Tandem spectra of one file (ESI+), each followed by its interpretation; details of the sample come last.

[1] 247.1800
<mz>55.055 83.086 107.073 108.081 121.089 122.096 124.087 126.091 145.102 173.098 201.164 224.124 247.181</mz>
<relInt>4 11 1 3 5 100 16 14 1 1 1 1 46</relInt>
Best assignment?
The ion is C15H23N2O+. RT = 3.6 min.
Assigned peaks: 247.181 C15H23N2O+ (precursor) | 126.091 C7H12NO+ loss of C8H11N | 122.096 C8H12N+ loss of C7H11NO | 83.086 C6H11+ loss of C9H12N2O | 55.055 C4H7+ loss of C11H16N2O

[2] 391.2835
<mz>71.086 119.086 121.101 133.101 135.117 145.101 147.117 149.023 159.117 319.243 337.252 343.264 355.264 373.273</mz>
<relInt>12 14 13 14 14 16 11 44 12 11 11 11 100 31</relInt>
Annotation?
The ion is C24H39O4+. Likely class: Steroids and steroid derivatives. RT = 3.6 min.
Assigned peaks: 373.273 C24H37O3+ loss of H2O | 355.264 C24H35O2+ loss of 2 H2O | 343.264 C23H35O2+ loss of CH4O2 | 337.252 C24H33O+ loss of 3 H2O | 319.243 C24H31+ loss of H8O4 | 159.117 C12H15+ | 149.023 C8H5O3+ | 147.117 C11H15+ | 145.101 C11H13+ | 135.117 C10H15+ | 133.101 C10H13+ | 121.101 C9H13+ | 119.086 C9H11+ | 71.086 C5H11+

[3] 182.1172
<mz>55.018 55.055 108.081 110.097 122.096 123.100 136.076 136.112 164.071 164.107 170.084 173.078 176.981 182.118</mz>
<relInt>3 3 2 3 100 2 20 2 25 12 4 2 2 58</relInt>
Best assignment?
The ion is C10H16NO2+. RT = 3.6 min.
Assigned peaks: 182.118 C10H16NO2+ (precursor) | 164.107 C10H14NO+ loss of H2O | 136.076 C8H10NO+ loss of C2H6O | 122.096 C8H12N+ loss of C2H4O2

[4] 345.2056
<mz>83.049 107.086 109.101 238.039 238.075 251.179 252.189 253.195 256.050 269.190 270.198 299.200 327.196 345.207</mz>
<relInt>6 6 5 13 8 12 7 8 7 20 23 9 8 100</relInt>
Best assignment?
The ion is C21H29O4+. RT = 3.6 min.
Assigned peaks: 345.207 C21H29O4+ (precursor) | 327.196 C21H27O3+ loss of H2O | 299.200 C20H27O2+ loss of CH2O2 | 270.198 C19H26O+• | 269.190 C19H25O+ loss of C2H4O3 | 253.195 C19H25+ loss of C2H4O4 | 251.179 C19H23+ loss of C2H6O4 | 109.101 C8H13+ | 107.086 C8H11+ | 83.049 C5H7O+
Candidates for C21H32O6 [M+H-2H2O]+, with the chance of each: CC12CCC(O)CC1CCC1C2C(=O)CC2(C)C1CCC2(O)C(O)C(=O)O (0.10) | none of these (0.90)

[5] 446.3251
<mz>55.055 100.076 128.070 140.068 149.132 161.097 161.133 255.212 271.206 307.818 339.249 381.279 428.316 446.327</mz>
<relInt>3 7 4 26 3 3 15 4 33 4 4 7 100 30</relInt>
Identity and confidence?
Precursor ion composition C27H44NO4+; no structure assigned. RT = 3.6 min.
Assigned peaks: 446.327 C27H44NO4+ (precursor) | 428.316 C27H42NO3+ loss of H2O | 381.279 C26H37O2+ loss of CH7NO2 | 271.206 C19H27O+ loss of C8H17NO3 | 161.133 C12H17+ | 128.070 C6H10NO2+ | 100.076 C5H10NO+

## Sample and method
Organism: Homo sapiens
Instrument: Q Exactive
Study design: Pilot metabolomics of people with rheumatoid arthritis on a diet intervention. Feces, blood plasma and blood serum were sampled before (day -14), at start (day 0) and after (day +14) the diet.
Time: day 0 of diet
Material: feces
Clinical group: rheumatoid arthritis
Treatment: Rox diet
Data set: Pilot Data - Human Rheumatoid arthritis
Tags: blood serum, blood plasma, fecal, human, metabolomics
